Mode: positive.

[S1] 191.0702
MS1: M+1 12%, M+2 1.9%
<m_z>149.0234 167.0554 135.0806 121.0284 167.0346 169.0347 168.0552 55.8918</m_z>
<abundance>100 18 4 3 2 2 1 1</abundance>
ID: Main product ions: 149.0234 C8H5O3+, 135.0806 C9H11O+. The ion is C11H11O3+. Observed at 157 s.
Ranked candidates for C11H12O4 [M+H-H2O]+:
2-propoxycarbonylbenzoic acid, CCCOC(=O)c1ccccc1C(=O)O (40%)
something else (60%)

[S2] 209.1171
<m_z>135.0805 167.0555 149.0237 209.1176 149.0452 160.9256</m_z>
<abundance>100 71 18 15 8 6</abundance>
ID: The ion is C12H17O3+. Observed at 65 s.

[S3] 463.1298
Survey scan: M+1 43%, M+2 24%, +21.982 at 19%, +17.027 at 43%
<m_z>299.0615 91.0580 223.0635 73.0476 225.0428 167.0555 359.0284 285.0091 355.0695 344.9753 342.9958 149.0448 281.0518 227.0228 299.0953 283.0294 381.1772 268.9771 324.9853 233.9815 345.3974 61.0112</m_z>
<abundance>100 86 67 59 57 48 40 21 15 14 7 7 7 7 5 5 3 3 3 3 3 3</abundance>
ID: Best ion formula, uncertain: C23H22F3N2O3S+. Observed at 118 s.

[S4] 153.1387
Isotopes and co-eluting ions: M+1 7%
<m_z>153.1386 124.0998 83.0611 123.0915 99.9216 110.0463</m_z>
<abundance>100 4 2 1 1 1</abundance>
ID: Fragments: 123.0915 C7H11N2+, 83.0611 C4H7N2+. The ion is C9H17N2+. Observed at 210 s.

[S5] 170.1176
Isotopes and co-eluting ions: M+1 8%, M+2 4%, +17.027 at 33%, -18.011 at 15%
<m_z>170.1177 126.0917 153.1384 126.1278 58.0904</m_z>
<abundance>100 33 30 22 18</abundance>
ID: Fragments: 126.1278 C8H16N+, 126.0917 C7H12NO+. The ion is C9H16NO2+. Observed at 165 s.

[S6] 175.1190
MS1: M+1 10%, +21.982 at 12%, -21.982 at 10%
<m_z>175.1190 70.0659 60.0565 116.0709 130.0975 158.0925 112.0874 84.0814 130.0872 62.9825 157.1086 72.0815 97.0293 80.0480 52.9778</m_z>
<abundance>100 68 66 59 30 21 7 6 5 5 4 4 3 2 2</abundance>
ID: [M+H]+ of Arginine (C6H14N4O2); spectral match. O=C(O)C(N)CCCNC(=N)N. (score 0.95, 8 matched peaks). Observed at 16 s.

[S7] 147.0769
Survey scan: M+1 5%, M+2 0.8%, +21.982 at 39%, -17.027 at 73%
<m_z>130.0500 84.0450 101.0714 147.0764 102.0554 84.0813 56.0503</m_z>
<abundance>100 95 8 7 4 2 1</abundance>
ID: Peaks explained: 130.0500 C5H8NO3+, 102.0554 C4H8NO2+, 101.0714 C4H9N2O+, 84.0450 C4H6NO+. C5H10N2O3, seen as [M+H]+. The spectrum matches Glutamine, N=C(O)CCC(N)C(=O)O (MSI level 2). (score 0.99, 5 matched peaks). Observed at 11 s.

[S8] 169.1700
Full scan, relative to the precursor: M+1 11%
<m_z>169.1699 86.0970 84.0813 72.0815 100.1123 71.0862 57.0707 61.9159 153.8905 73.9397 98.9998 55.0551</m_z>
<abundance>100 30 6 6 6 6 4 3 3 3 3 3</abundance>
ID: The ion is C10H21N2+. Observed at 234 s.

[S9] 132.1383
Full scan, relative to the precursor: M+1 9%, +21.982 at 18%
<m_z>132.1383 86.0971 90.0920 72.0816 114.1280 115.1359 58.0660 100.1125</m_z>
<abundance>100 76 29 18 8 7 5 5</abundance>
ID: Peaks explained: 90.0920 C4H12NO+, 86.0971 C5H12N+, 72.0816 C4H10N+. C7H18NO+; most likely C7H17NO as [M+H]+. No structure assigned. Likely class: Organonitrogen compounds. Observed at 85 s.
Ranked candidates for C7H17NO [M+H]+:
N-methyl-N-propylpropan-1-amine oxide, CCC[N+](C)([O-])CCC (in silico) (13%)
something else (87%)

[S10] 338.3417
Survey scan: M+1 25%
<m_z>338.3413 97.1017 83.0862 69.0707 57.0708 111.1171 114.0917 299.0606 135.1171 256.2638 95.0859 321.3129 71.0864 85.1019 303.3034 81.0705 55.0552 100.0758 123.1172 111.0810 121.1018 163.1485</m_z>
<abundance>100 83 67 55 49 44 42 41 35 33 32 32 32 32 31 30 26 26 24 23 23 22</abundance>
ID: Level 3: C22H43NO | [M+H]+ | FA 22:1 amide or isomer. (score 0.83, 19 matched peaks). Observed at 226 s.

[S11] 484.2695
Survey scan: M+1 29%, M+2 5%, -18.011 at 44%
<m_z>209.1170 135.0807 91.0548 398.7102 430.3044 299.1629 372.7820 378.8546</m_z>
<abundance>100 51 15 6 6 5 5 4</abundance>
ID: C28H38NO6+; most likely C28H34O6 as [M+NH4]+. No structure assigned. Observed at 237 s.
Ranked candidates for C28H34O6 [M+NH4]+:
CC(C)(c1ccc(OCC(O)CO)cc1)c1ccc(OCC(O)COCc2ccccc2)cc1 (in silico) (22%)
something else (78%)

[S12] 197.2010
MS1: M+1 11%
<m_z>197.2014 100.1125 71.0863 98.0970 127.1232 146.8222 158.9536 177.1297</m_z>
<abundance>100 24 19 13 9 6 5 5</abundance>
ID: The ion is C12H25N2+. Observed at 143 s.

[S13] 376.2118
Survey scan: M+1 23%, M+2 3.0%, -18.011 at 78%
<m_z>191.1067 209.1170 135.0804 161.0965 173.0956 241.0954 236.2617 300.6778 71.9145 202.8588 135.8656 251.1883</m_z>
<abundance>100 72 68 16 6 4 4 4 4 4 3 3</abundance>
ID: Main product ions: 209.1170 C12H17O3+, 191.1067 C12H15O2+, 135.0804 C9H11O+. Neutral formula C21H26O5 ([M+NH4]+); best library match Bisphenol A (2,3-dihydroxypropyl) glycidyl ether, SMILES CC(C)(c1ccc(OCC(O)CO)cc1)c1ccc(OCC2CO2)cc1. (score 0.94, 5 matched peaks). Observed at 236 s.

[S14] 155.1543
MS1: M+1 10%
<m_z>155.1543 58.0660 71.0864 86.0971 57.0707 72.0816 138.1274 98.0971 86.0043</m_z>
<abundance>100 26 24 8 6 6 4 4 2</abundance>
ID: C9H19N2+; most likely C9H18N2 as [M+H]+. No structure assigned. Observed at 228 s.

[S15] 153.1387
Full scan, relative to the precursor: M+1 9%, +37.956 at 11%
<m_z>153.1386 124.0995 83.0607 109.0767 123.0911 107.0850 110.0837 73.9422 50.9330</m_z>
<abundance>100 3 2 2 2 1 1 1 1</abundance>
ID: The ion is C9H17N2+. Observed at 174 s.

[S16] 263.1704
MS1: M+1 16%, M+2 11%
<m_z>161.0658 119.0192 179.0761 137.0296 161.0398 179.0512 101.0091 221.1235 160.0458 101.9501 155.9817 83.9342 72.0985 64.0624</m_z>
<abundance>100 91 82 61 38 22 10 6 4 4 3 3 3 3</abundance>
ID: Unassigned. Observed at 211 s.

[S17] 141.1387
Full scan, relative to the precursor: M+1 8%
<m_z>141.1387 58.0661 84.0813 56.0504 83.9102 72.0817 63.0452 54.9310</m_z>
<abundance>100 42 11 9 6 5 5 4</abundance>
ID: Assigned ions: 84.0813 C5H10N+, 72.0817 C4H10N+, 58.0661 C3H8N+, 56.0504 C3H6N+. The ion is C8H17N2+. Observed at 221 s.

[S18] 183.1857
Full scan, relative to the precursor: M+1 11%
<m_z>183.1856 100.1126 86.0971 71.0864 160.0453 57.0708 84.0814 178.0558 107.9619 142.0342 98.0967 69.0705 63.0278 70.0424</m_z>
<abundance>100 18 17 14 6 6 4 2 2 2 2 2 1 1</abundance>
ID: Main product ions: 100.1126 C6H14N+, 98.0967 C6H12N+, 86.0971 C5H12N+, 84.0814 C5H10N+, 71.0864 C5H11+, 57.0708 C4H9+. The ion is C11H23N2+. Observed at 224 s.

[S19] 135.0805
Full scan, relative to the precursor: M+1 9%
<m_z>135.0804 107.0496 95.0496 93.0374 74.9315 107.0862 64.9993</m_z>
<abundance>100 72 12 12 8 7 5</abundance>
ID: The ion is C9H11O+. Likely class: Phenol ethers. Observed at 217 s.

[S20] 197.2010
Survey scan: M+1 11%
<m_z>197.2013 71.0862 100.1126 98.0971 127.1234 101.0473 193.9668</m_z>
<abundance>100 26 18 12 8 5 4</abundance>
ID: Main product ions: 100.1126 C6H14N+, 71.0862 C5H11+. The ion is C12H25N2+. Observed at 112 s.

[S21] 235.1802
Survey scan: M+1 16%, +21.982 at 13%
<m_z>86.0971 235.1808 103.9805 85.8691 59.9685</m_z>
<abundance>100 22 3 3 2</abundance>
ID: C14H23N2O+; most likely C14H22N2O as [M+H]+. No structure assigned. Observed at 49 s.

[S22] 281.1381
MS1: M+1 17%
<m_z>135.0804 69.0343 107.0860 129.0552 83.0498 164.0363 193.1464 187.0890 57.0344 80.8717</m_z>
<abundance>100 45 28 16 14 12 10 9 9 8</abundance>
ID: The ion is C15H21O5+. Observed at 29 s.
Ranked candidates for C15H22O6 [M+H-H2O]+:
Cc1ccc(C2OC(CO)C(O)C(C(O)CO)O2)cc1C (27%)
Cc1ccc(C2OCC(O)C(C(O)C(O)CO)O2)cc1C (9%)
Cc1ccc(C2OCC(O)C(C(O)C(O)CO)O2)c(C)c1 (7%)
something else (57%)

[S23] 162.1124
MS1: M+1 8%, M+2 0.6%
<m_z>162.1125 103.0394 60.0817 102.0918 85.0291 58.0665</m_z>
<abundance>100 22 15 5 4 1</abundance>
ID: The ion is C7H16NO3+. Observed at 11 s.

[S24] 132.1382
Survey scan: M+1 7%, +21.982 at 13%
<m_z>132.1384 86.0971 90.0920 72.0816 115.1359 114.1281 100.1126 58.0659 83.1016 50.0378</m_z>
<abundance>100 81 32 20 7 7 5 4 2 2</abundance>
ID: Fragment formulas: 114.1281 C7H16N+, 100.1126 C6H14N+, 90.0920 C4H12NO+, 86.0971 C5H12N+, 72.0816 C4H10N+, 58.0659 C3H8N+. The ion is C7H18NO+. Observed at 107 s.

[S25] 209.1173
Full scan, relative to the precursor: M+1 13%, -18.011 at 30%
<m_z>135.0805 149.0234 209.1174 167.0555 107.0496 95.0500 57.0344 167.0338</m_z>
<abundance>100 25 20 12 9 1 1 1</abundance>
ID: The ion is C12H17O3+. Possibly formed in the source. Observed at 227 s.

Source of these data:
Source: Homo sapiens
Instrument: Thermo Scientific Q Exactive Orbitrap
Method: lipidomics positive mode
Time: 1 month after transplantation
Clinical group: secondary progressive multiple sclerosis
Material: cerebrospinal fluid
Treatment: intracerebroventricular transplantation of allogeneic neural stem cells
This injection: time group: FU1
Study: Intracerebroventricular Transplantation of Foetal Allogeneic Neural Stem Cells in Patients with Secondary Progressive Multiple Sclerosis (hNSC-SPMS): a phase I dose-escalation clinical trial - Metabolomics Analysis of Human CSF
